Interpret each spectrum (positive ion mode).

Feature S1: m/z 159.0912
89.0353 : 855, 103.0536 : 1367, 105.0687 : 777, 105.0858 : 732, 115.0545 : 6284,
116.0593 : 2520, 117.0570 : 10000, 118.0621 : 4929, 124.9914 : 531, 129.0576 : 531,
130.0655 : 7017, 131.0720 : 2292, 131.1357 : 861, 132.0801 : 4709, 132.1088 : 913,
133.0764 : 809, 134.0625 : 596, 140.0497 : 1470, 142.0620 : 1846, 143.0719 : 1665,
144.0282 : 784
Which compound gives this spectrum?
Ion formula C10H11N2+; adduct and structure open. Class: Indoles and derivatives. (p = 1.00). RT = 0.8 min.
Peak formulas, by exact mass: 103.0536: C8H7+ | 105.0687: C8H9+ | 115.0545: C9H7+ | 117.0570: C8H7N+• | 130.0655: C9H8N+ | 131.0720: C9H9N+• | 132.0801: C9H10N+ | 133.0764: C8H9N2+ | 143.0719: C10H9N+•

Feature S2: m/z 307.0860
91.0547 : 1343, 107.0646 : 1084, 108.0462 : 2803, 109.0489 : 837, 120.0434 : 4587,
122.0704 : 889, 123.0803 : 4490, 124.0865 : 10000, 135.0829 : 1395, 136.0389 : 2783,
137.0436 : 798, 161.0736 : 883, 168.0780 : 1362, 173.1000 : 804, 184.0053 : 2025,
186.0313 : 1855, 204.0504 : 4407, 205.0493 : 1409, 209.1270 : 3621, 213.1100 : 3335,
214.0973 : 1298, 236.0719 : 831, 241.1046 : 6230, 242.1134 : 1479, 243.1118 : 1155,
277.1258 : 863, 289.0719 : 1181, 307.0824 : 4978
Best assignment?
Ion C13H15N4O3S+, likely [M+H]+ of C13H14N4O3S; structure open. Class: Benzene and substituted derivatives. (p = 0.92). RT = 2.6 min.
Candidates for C13H14N4O3S [M+H]+, with the chance of each: 0.16 formylsulfamethin, Cc1cc(NS(=O)(=O)c2ccc(NC=O)cc2)nc(C)n1 | 0.12 C=Nc1ccc(S(=O)(=O)Nc2nc(C)cc(C)n2)cc1O (in silico) | 0.04 CC(=O)Nc1ccc(S(=O)(=O)Nc2nccc(C)n2)cc1 | 0.04 Cc1cc(C)nc(NS(=O)(=O)c2ccc(NC=O)cc2)n1 | 0.64 other
Peak formulas, by exact mass: 91.0547: C7H7+ | 120.0434: C7H6NO+ | 122.0704: C6H8N3+ | 123.0803: C8H11O+ | 124.0865: C6H10N3+ | 136.0389: C7H6NO2+ | 168.0780: C9H12O3+• | 184.0053: C7H6NO3S+ | 186.0313: C11H6O3+• | 214.0973: C12H12N3O+ | 307.0824: C13H15N4O3S+ (precursor)

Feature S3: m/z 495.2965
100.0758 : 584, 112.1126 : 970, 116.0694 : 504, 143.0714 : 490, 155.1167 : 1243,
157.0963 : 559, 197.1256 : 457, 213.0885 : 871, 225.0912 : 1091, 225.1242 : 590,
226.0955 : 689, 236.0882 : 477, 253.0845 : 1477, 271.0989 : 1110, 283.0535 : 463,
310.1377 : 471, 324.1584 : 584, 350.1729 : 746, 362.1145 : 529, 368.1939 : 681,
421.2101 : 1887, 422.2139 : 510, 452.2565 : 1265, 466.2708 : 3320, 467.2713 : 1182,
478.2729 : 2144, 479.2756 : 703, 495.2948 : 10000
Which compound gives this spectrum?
Ion C28H39N4O4+, likely [M+H]+ of C28H38N4O4; structure open. (p = 0.93). RT = 2.8 min.
Candidates for C28H38N4O4 [M+H]+, with the chance of each: 0.08 O=C1CC2NCCCNCCCCN(CCCN1)C(=O)CCc1ccc(O)c(c1)Oc1ccc2cc1 (in silico) | 0.03 O=C1CC2NCCCNCCCCN(CCCN1)C(=O)C(Cc1ccc(O)cc1)c1cc2ccc1O (in silico) | 0.89 other
Peak formulas, by exact mass: 100.0758: C5H10NO+ | 112.1126: C7H14N+ | 155.1167: C8H15N2O+ | 157.0963: C7H13N2O2+ | 213.0885: C12H11N3O+• | 225.0912: C15H13O2+ | 253.0845: C16H13O3+ | 271.0989: C19H13NO+• | 324.1584: C20H22NO3+ | 421.2101: C25H29N2O4+ | 466.2708: C27H36N3O4+ | 495.2948: C28H39N4O4+ (precursor)

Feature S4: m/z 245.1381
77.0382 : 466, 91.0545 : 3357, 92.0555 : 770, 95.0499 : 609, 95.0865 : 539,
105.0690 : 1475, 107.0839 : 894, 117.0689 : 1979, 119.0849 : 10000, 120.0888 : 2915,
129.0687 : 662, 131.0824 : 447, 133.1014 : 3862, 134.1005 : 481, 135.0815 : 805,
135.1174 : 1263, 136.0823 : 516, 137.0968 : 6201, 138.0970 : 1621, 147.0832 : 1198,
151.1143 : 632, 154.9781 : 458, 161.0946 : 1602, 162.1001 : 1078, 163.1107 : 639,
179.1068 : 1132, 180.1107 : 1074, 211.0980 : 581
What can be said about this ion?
Ion formula C12H21O5+; adduct and structure open. Another ion of the same compound would help confirm this. (p = 0.98). RT = 2.9 min.
Peak formulas, by exact mass: 77.0382: C6H5+ | 91.0545: C7H7+ | 95.0499: C6H7O+ | 105.0690: C8H9+ | 117.0689: C9H9+ | 119.0849: C9H11+ | 129.0687: C10H9+ | 133.1014: C10H13+ | 135.1174: C10H15+ | 163.1107: C11H15O+ | 179.1068: C11H15O2+

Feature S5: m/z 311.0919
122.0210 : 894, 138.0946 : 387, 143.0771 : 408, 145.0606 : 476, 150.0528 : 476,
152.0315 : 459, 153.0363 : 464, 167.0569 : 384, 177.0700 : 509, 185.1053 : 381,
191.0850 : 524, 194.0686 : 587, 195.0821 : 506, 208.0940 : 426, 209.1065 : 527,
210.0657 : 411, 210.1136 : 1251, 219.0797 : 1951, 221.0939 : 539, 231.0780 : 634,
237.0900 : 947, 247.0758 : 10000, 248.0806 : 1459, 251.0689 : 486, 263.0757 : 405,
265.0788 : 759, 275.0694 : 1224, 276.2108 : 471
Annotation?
Ion formula C18H15O5+; adduct and structure open. (p = 0.98). RT = 3.4 min.
Peak formulas, by exact mass: 177.0700: C14H9+ | 191.0850: C15H11+ | 219.0797: C16H11O+ | 237.0900: C16H13O2+ | 247.0758: C17H11O2+ | 251.0689: C16H11O3+ | 275.0694: C18H11O3+

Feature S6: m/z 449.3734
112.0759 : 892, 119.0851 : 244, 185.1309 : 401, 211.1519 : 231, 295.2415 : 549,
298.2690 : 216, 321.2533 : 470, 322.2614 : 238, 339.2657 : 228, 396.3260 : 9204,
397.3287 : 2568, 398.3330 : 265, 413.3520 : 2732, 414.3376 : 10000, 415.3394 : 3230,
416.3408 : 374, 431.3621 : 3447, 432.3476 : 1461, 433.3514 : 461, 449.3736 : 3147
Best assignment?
Ion C27H49N2O3+, likely [M+H]+ of C27H48N2O3; structure open. Class: Steroids and steroid derivatives. (p = 0.76). RT = 4.8 min.
Candidates for C27H48N2O3 [M+H]+, with the chance of each: 0.05 CC(CCC(=O)NCCCN)C1CCC2C3CCC4CC(O)CCC4(C)C3CC(O)C12C (in silico) | 0.05 CC(CCC(=O)NCCCN)C1CCC2C3CC(O)C4CC(O)CCC4(C)C3CCC12C (in silico) | 0.90 other
Peak formulas, by exact mass: 112.0759: C6H10NO+ | 321.2533: C19H33N2O2+ | 396.3260: C27H42NO+ | 413.3520: C27H45N2O+ | 414.3376: C27H44NO2+ | 431.3621: C27H47N2O2+ | 432.3476: C27H46NO3+ | 449.3736: C27H49N2O3+ (precursor)

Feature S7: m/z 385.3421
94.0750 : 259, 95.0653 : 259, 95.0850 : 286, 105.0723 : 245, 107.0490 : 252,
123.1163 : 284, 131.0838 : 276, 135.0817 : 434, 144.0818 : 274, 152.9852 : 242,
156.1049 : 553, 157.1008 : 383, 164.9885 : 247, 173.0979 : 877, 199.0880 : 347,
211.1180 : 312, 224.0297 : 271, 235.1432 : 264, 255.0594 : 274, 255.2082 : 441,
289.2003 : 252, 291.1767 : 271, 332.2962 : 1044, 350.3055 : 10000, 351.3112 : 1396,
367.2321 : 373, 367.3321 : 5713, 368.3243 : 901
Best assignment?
Ion formula C22H45N2O3+; adduct and structure open. (p = 0.95). RT = 5.1 min.
Peak formulas, by exact mass: 350.3055: C22H40NO2+ | 367.3321: C22H43N2O2+

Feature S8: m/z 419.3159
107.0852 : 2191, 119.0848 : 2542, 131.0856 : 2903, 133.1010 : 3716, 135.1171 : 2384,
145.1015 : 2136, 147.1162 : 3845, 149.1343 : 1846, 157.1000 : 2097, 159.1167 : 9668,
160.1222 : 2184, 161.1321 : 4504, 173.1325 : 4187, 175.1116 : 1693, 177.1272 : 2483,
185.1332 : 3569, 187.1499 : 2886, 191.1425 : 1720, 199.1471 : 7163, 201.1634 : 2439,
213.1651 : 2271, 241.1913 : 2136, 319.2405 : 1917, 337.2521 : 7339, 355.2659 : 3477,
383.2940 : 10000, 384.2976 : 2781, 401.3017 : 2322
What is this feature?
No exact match. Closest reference: Muricholic acid, CC(CCC(=O)O)C1CCC2C3C(O)C(O)C4CC(O)CCC4(C)C3CCC12C ([M+H-H2O]+ 391.2843), shifted by +28.0313 (+C2H4). 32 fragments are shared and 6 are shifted. Ion formula C26H43O4+. The link is tentative. RT = 6.1 min.
Peak formulas, by exact mass: 107.0852: C8H11+ | 119.0848: C9H11+ | 131.0856: C10H11+ | 133.1010: C10H13+ | 135.1171: C10H15+ | 145.1015: C11H13+ | 147.1162: C11H15+ | 157.1000: C12H13+ | 159.1167: C12H15+ | 161.1321: C12H17+ | 173.1325: C13H17+ | 175.1116: C12H15O+ | 177.1272: C12H17O+ | 199.1471: C15H19+ | 201.1634: C15H21+ | 319.2405: C24H31+ | 337.2521: C24H33O+ | 383.2940: C26H39O2+

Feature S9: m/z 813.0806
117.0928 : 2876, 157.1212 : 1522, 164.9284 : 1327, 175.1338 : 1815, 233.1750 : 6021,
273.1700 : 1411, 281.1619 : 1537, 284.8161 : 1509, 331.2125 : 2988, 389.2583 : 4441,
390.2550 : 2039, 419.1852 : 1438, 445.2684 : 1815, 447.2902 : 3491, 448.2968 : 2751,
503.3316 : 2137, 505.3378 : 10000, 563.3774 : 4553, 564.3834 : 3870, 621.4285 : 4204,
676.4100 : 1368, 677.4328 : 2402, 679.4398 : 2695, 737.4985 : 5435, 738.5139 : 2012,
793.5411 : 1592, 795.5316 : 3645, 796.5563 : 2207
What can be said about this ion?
Unassigned. RT = 9.3 min

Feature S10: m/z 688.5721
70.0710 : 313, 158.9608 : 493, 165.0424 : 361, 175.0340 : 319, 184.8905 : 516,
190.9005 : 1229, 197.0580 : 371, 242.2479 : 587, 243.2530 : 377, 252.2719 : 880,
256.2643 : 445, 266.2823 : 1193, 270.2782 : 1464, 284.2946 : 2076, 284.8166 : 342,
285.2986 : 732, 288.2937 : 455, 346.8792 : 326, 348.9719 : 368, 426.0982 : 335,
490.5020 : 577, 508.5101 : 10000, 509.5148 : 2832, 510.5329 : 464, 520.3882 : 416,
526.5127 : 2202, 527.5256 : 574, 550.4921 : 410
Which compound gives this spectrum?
Ion C39H78NO8+, likely [M+H]+ of C39H77NO8; structure open. (p = 0.92). RT = 9.6 min.
Peak formulas, by exact mass: 242.2479: C15H32NO+ | 270.2782: C17H36NO+ | 284.2946: C18H38NO+ | 508.5101: C33H66NO2+

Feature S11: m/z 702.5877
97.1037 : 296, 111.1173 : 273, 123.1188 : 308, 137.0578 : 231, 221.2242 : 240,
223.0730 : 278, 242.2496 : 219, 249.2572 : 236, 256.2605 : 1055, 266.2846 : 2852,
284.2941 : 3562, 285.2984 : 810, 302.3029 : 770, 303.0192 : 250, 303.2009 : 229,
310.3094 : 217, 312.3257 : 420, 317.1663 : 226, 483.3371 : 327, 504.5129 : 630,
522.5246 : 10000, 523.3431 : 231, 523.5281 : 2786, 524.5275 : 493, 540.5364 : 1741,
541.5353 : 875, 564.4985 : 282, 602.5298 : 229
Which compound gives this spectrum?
Tentative: HexCer 34:0;O2 (C40H79NO8, [M+H]+). Belongs to hexosylceramide. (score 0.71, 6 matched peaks). RT = 9.8 min.
Peak formulas, by exact mass: 266.2846: C18H36N+ | 284.2941: C18H38NO+ | 504.5129: C34H66NO+ | 522.5246: C34H68NO2+ | 540.5364: C34H70NO3+

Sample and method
Source: Mus musculus
MS platform: impact
Extract: methanol-water (1:1)
Material: caecum tissue
Health: healthy
Method: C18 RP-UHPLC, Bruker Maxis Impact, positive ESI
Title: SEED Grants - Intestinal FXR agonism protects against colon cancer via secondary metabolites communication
